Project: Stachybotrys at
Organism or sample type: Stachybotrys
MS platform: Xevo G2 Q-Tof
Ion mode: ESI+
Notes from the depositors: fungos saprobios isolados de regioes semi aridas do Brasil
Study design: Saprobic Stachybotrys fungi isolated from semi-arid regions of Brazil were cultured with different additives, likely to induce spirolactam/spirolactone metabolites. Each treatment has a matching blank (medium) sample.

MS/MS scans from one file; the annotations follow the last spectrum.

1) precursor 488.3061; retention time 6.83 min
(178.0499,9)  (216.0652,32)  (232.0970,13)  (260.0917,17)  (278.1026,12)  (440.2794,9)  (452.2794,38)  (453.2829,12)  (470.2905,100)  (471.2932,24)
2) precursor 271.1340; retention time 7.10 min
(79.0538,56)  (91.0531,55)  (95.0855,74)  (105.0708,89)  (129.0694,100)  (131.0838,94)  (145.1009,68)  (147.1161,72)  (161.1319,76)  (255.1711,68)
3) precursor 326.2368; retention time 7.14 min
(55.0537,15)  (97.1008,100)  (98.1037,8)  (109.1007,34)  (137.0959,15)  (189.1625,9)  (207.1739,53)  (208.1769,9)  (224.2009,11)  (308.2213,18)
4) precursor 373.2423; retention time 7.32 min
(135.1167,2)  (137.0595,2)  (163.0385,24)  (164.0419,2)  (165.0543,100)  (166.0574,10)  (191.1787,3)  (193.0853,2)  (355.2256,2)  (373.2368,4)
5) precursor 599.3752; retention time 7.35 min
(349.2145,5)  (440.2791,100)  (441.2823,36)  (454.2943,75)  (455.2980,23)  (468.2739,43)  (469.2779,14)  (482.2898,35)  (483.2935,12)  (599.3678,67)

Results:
1 (488.3061): Likely formula C28H41NO6 ([M+H]+, ion C28H42NO6+). Estimated probability 0.99.
Peaks: m/z 178.0499 C9H8NO3+ | m/z 216.0652 C12H10NO3+ | m/z 232.0970 C13H14NO3+ | m/z 260.0917 C14H14NO4+ | m/z 278.1026 C14H16NO5+ | m/z 440.2794 C27H38NO4+ loss of CH4O2 | m/z 452.2794 C28H38NO4+ loss of 2 H2O | m/z 470.2905 C28H40NO5+ loss of H2O
2 (271.1340): The ion is C15H20NaO3+. Another ion of the same compound would help confirm this.
Peaks: m/z 79.0538 C6H7+ | m/z 91.0531 C7H7+ | m/z 95.0855 C7H11+ | m/z 105.0708 C8H9+ | m/z 129.0694 C10H9+ | m/z 145.1009 C11H13+ | m/z 147.1161 C11H15+ | m/z 161.1319 C12H17+
3 (326.2368): The ion is C18H32NO4+. Estimated probability 1.00.
Peaks: m/z 55.0537 C4H7+ | m/z 97.1008 C7H13+ | m/z 109.1007 C8H13+ | m/z 137.0959 C9H13O+ | m/z 189.1625 C14H21+ | m/z 207.1739 C14H23O+ | m/z 224.2009 C14H26NO+ | m/z 308.2213 C18H30NO3+ loss of H2O
4 (373.2423): Likely formula C23H32O4 ([M+H]+, ion C23H33O4+). Estimated probability 0.94.
Ranked candidates for C23H32O4 [M+H]+: 0.23 LL-Z1272.Episilon, CC(=CCc1c(O)cc(C)c(C=O)c1O)CCC1(C)C(C)CCC(=O)C1C | 0.17 Cc1cc(O)c2c(c1C=O)OC1(C2)C(C)CCC2C(C)(C)C(O)CCC21C | 0.05 CC1=C(Cc2c(O)cc(C)c(C=O)c2O)C2(C)CCC(O)C(C)(C)C2CC1 | 0.55 none of these
Peaks: m/z 163.0385 C9H7O3+ | m/z 165.0543 C9H9O3+ | m/z 373.2368 C23H33O4+ precursor
5 (599.3752): Likely formula C34H50N2O7 ([M+H]+, ion C34H51N2O7+). Estimated probability 0.98.
Peaks: m/z 349.2145 C24H29O2+ | m/z 440.2791 C27H38NO4+ | m/z 454.2943 C28H40NO4+ | m/z 468.2739 C28H38NO5+ | m/z 482.2898 C29H40NO5+ | m/z 599.3678 C34H51N2O7+ precursor
